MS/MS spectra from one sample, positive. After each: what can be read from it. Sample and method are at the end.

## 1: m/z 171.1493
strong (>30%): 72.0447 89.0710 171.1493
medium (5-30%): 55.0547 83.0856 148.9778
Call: Ion C9H19N2O+, likely [M+H]+ of C9H18N2O; structure open. Confidence 0.90. Retention time: 0.0 min.
Candidates for C9H18N2O [M+H]+, with the chance of each: 3-Cyclohexyl-1,1-dimethylurea, CN(C)C(=O)NC1CCCCC1 28%; other 72%
Annotated peaks: m/z 55.0547 C4H7+; m/z 72.0447 C3H6NO+ (C6H13N lost); m/z 83.0856 C6H11+ (C3H8N2O lost); m/z 89.0710 C3H9N2O+ (C6H10 lost); m/z 171.1493 precursor

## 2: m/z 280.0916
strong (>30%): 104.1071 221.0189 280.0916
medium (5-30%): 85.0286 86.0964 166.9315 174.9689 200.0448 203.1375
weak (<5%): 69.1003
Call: Best structure, with high confidence: Glycero-3-phosphocholine, C[N+](C)(C)CCOP(=O)([O-])OCC(O)CO (C8H20NO6P, [M+Na]+). Likely class: Glycerophospholipids. Confidence 0.97. Retention time: 0.3 min.
Candidates for C8H20NO6P [M+Na]+, with the chance of each: Glycero-3-phosphocholine, C[N+](C)(C)CCOP(=O)([O-])OCC(O)CO 97%; other 3%
Annotated peaks: m/z 85.0286 C4H5O2+; m/z 86.0964 C5H12N+; m/z 104.1071 C5H14NO+ choline; m/z 221.0189 C5H11NaO6P+ from *CCOP(=O)([O-])OCC(O)CO; m/z 280.0916 precursor

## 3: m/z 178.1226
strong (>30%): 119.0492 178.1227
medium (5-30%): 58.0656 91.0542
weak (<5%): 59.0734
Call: The ion is C11H16NO+. Confidence 1.00. Retention time: 0.3 min.
Candidates for C11H16NO [M]+, with the chance of each: (3-formylphenyl)methyl-trimethylazanium, C[N+](C)(C)Cc1cccc(C=O)c1 29%; (2-formylphenyl)methyl-trimethylazanium, C[N+](C)(C)Cc1ccccc1C=O 27%; trimethyl(phenacyl)azanium, C[N+](C)(C)CC(=O)c1ccccc1 16%; (4-formylphenyl)methyl-trimethylazanium, C[N+](C)(C)Cc1ccc(C=O)cc1 4%; other 24%
Annotated peaks: m/z 58.0656 C3H8N+; m/z 91.0542 C7H7+ (C4H9NO lost); m/z 119.0492 C8H7O+ (C3H9N lost); m/z 178.1227 precursor

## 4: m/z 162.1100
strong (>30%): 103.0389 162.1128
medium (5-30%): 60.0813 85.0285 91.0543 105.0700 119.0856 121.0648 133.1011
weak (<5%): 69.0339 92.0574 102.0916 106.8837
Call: The ion is C7H16NO3+. Confidence 0.92. Retention time: 0.3 min.
Annotated peaks: m/z 60.0813 C3H10N+; m/z 69.0339 C4H5O+ (C3H11NO2 lost); m/z 85.0285 C4H5O2+ (C3H11NO lost); m/z 91.0543 C7H7+ (H9NO3 lost); m/z 102.0916 C5H12NO+ (C2H4O2 lost); m/z 103.0389 C4H7O3+ (C3H9N lost); m/z 162.1128 precursor

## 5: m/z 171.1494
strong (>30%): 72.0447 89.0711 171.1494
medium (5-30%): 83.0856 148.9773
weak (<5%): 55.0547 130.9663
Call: Ion C9H19N2O+, likely [M+H]+ of C9H18N2O; structure open. Confidence 0.90. Retention time: 0.6 min.
Candidates for C9H18N2O [M+H]+, with the chance of each: 3-Cyclohexyl-1,1-dimethylurea, CN(C)C(=O)NC1CCCCC1 28%; other 72%
Annotated peaks: m/z 55.0547 C4H7+; m/z 72.0447 C3H6NO+ (C6H13N lost); m/z 83.0856 C6H11+ (C3H8N2O lost); m/z 89.0711 C3H9N2O+ (C6H10 lost); m/z 171.1494 precursor

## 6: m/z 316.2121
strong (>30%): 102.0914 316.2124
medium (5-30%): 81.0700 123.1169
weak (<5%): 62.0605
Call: Ion C16H30NO5+, likely [M+H]+ of C16H29NO5; structure open. Confidence 0.90. Retention time: 2.0 min.
Candidates for C16H29NO5 [M+H]+, with the chance of each: COC(=O)CCC(=O)OCCN1C(C)(C)CC(O)CC1(C)C 11%; CC1(C)CC(OC(=O)CCCC(=O)O)CC(C)(C)N1CCO (in silico) 3%; COC(=O)CCC(=O)OC1CC(C)(C)N(CCO)C(C)(C)C1 (in silico) 3%; other 83%
Annotated peaks: m/z 81.0700 C6H9+; m/z 102.0914 C5H12NO+; m/z 123.1169 C9H15+; m/z 316.2124 precursor

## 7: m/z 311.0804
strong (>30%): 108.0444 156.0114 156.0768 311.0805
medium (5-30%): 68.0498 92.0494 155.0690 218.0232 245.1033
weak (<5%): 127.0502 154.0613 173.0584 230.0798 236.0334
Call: C12H14N4O4S, seen as [M+H]+. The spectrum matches Sulfadimethoxine, COc1cc(NS(=O)(=O)c2ccc(N)cc2)nc(OC)n1 (MSI level 2). Alternative with the same formula: Sulfadoxine (COc1ncnc(NS(=O)(=O)c2ccc(N)cc2)c1OC). Retention time: 3.6 min.
Annotated peaks: m/z 92.0494 C6H6N+; m/z 108.0444 C6H6NO+; m/z 127.0502 C5H7N2O2+; m/z 154.0613 C6H8N3O2+; m/z 156.0114 C6H6NO2S+; m/z 156.0768 C6H10N3O2+; m/z 218.0232 C6H8N3O4S+ (C6H7N lost); m/z 245.1033 C12H13N4O2+ (H2O2S lost); m/z 311.0805 precursor

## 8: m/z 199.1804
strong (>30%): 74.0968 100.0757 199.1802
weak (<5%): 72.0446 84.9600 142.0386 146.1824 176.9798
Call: Ion C11H23N2O+, likely [M+H]+ of C11H22N2O; structure open. Likely class: Organic carbonic acids and derivatives. Confidence 0.95. Retention time: 3.6 min.
Candidates for C11H22N2O [M+H]+, with the chance of each: 3-cyclohexyl-1,1-diethylurea, CCN(CC)C(=O)NC1CCCCC1 21%; other 79%
Annotated peaks: m/z 72.0446 C3H6NO+; m/z 74.0968 C4H12N+; m/z 100.0757 C5H10NO+ (C6H13N lost); m/z 199.1802 precursor

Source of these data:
Mass spectrometer: Q Exactive
Run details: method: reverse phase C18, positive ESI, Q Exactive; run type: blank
Dataset: ABX 3D Mouse Plates 1-16
MassIVE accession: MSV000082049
